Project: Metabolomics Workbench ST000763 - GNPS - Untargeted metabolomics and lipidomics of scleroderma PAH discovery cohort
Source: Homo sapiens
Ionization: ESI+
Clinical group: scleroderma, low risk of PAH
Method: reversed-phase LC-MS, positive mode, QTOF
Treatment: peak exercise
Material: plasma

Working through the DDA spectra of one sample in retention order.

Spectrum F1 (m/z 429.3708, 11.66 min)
429.3720: 999 = C29H49O2+ precursor
165.0911: 221 = C10H13O2+
88.1134: 81
102.1286: 69
383.3308: 40 = C27H43O+
163.1128: 32 = C11H15O+
103.1310: 30
205.1222: 25 = C13H17O2+
191.1075: 21 = C12H15O2+
177.0923: 19 = C11H13O2+
89.1155: 18
219.1370: 17 = C14H19O2+
342.2059: 16
149.0976: 15
411.3563: 14
289.2151: 13 = C19H29O2+
401.3380: 12
331.2648: 12 = C22H35O2+
412.2562: 12
175.1110: 11 = C12H15O+
215.1424: 11 = C15H19O+
369.0816: 10
275.1956: 10
383.3637: 10
369.2123: 10
346.1925: 10
179.1091: 9
369.3512: 9 = C27H45+
411.3730: 9
351.3032: 9
133.0996: 9
308.9656: 9
271.1563: 8
373.3212: 8
201.1277: 8
116.1419: 8
Interpretation: Composition C29H49O2+; not identified further. Estimated probability 0.98.

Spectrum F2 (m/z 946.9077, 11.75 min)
946.9110: 999 = C61H120NO5+ precursor
647.6314: 964 = C43H83O3+
673.6470: 320 = C45H85O3+
649.6469: 232 = C43H85O3+
929.8864: 120 = C61H117O5+
675.6619: 112 = C45H87O3+
603.5331: 106
645.6157: 57 = C43H81O3+
575.5007: 55
577.5186: 27
Interpretation: Ion formula probably C61H120NO5+.

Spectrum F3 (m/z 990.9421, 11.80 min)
990.9403: 999 = C63H124NO6+ precursor
691.6584: 208 = C45H87O4+
717.6734: 145 = C47H89O4+
689.6418: 142 = C45H85O4+
605.5479: 129 = C39H73O4+
577.5174: 115 = C37H69O4+
633.5799: 6
661.6136: 6
973.9157: 5
Interpretation: triacylglycerol; TG 60:1; C63H120O6; [M+NH4]+. Sum composition; the individual chains are not resolved.

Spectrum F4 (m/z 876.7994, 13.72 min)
876.7952: 999 = C55H106NO6+ precursor
577.5178: 398 = C37H69O4+
603.5331: 234 = C39H71O4+
575.4946: 22
579.5247: 22
576.5050: 19
578.5195: 15
859.7968: 13
858.7244: 13
601.5145: 11
816.8167: 9
Interpretation: Level 3: TG 52:2 | C55H102O6 | [M+NH4]+.

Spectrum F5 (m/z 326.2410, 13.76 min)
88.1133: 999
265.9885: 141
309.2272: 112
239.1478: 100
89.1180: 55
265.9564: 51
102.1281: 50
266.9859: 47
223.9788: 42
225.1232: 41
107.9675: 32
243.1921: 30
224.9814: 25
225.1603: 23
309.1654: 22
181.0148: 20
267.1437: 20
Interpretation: Unknown.

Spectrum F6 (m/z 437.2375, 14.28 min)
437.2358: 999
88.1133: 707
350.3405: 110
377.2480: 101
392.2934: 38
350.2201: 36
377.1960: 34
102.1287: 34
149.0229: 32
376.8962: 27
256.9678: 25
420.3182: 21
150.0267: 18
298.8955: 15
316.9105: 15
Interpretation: Unknown.

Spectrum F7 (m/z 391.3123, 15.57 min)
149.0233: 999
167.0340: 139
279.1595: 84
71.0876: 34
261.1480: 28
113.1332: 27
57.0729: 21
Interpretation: Not annotated.

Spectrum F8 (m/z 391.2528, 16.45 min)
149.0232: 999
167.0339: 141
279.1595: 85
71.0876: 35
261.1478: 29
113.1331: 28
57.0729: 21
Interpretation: No annotation.

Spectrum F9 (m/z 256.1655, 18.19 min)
239.1405: 999 = C12H19N2O3+
163.0747: 500 = C10H11O2+
256.1669: 495 = C12H22N3O3+ precursor
127.0863: 291 = C6H11N2O+
214.1562: 213 = C10H20N3O2+
105.0352: 182
84.0813: 120 = C5H10N+
85.0415: 86
197.0937: 83
155.0794: 72
173.1285: 68 = C8H17N2O2+
133.0875: 64
89.0608: 60
88.1141: 55
214.1134: 45
154.9772: 44
101.1075: 41 = C5H13N2+
155.0455: 38
127.0502: 36
59.0528: 34
196.1460: 31
113.9496: 30
59.0617: 29
113.0361: 28
131.0840: 26
155.1033: 25
60.0835: 25
171.1087: 25
155.0026: 23
152.0726: 23
77.0391: 21
136.9192: 21
Interpretation: Ion formula probably C12H22N3O3+. Estimated probability 0.87.

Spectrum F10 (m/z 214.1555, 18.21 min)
214.1550: 999 = C10H20N3O2+ precursor
197.1286: 935 = C10H17N2O2+
113.0351: 425 = C4H5N2O2+
155.0820: 393 = C7H11N2O2+
127.0867: 359 = C6H11N2O+
85.0408: 169 = C3H5N2O+
172.1449: 47 = C8H18N3O+
172.1078: 46 = C7H14N3O2+
84.0818: 38 = C5H10N+
127.0356: 36
88.1137: 35
172.9842: 34
131.0817: 31
130.0967: 28
101.1070: 27
128.0906: 24
179.1008: 21
113.9524: 19
Interpretation: Ion formula probably C10H20N3O2+. Estimated probability 0.74.
